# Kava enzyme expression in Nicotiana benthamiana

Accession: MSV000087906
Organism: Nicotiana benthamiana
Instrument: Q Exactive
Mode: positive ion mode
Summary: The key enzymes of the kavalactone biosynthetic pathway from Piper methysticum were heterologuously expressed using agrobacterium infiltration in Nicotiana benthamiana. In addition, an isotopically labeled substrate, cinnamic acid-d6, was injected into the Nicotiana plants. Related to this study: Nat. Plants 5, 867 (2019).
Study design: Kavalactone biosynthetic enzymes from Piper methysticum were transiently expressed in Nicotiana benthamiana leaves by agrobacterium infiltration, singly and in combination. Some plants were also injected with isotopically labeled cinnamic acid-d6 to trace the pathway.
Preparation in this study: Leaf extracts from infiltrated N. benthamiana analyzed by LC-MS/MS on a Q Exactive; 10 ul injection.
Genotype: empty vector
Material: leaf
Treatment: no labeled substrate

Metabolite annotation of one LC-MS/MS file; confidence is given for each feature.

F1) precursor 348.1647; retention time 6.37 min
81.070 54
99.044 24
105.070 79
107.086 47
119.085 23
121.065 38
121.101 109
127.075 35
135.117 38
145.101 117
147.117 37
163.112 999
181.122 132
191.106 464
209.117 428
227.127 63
Fragments: 209.117 C12H17O3+, 191.106 C12H15O2+, 181.122 C11H17O2+, 163.112 C11H15O+. Likely formula C15H22O8 ([M+NH4]+, ion C15H26NO8+).

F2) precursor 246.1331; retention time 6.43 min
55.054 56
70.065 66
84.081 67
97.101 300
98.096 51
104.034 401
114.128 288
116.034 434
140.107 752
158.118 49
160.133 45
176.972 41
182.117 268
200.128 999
Fragment formulas: 200.128 C10H18NO3+, 140.107 C8H14NO+. Likely formula C11H19NO5 ([M+H]+, ion C11H20NO5+). Likely class: Carboxylic acids and derivatives.
Possible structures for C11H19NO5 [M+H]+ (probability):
  CCCCCCC(NC(=O)CC(=O)O)C(=O)O (in silico), p=17%
  other, p=83%

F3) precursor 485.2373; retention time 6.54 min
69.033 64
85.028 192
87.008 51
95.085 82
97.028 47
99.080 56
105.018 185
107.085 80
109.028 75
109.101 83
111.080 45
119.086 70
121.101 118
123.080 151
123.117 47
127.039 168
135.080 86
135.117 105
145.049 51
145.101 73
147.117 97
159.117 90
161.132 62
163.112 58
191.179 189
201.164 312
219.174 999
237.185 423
Assigned ions: 237.185 C15H25O2+, 219.174 C15H23O+, 201.164 C15H21+. Ion formula C24H37O10+; adduct and structure open.

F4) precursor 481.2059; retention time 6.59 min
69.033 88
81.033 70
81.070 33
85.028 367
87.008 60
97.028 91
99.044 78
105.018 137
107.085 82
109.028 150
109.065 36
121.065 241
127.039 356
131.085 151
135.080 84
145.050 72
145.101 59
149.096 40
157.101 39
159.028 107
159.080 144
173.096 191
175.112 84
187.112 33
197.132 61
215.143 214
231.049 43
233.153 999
Fragment formulas: 233.153 C15H21O2+, 127.039 C6H7O3+, 121.065 C8H9O+, 85.028 C4H5O2+. Ion formula C24H33O10+; adduct and structure open. Likely class: Prenol lipids.

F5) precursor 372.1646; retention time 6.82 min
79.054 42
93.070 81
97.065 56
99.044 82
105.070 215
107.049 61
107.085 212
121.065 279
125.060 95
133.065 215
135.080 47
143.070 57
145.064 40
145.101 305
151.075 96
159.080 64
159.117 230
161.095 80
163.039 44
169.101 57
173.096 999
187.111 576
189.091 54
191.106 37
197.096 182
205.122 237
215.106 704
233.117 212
Peaks explained: 215.106 C14H15O2+, 187.111 C13H15O+, 173.096 C12H13O+, 145.101 C11H13+. Likely formula C17H22O8 ([M+NH4]+, ion C17H26NO8+).

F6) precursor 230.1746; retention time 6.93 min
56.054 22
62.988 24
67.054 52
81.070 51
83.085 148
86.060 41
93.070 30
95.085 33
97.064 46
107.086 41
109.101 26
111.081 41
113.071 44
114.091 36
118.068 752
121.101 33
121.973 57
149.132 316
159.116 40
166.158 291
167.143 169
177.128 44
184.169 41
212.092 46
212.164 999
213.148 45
Assigned ions: 212.164 C12H22NO2+, 166.158 C11H20N+, 149.132 C11H17+. Likely formula C12H23NO3 ([M+H]+, ion C12H24NO3+). Likely class: Fatty Acyls.
Possible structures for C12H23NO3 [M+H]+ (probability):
  12-amino-12-oxododecanoic acid, NC(=O)CCCCCCCCCCC(=O)O (in silico), p=21%
  other, p=79%

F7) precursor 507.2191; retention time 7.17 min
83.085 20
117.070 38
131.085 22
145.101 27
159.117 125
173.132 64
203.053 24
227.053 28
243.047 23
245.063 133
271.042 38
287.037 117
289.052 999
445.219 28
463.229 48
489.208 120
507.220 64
Fragment formulas: 289.052 C9H14NaO9+, 245.063 C8H14NaO7+, 159.117 C12H15+. Likely formula C24H36O10 ([M+Na]+, ion C24H36NaO10+).

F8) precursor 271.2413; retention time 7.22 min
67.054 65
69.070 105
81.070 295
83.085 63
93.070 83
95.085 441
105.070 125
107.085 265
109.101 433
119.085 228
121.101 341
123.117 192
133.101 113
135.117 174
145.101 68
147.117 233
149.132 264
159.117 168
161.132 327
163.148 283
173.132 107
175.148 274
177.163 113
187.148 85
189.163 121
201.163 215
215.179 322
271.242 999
Main product ions: 109.101 C8H13+, 95.085 C7H11+. Ion formula C20H31+; adduct and structure open.
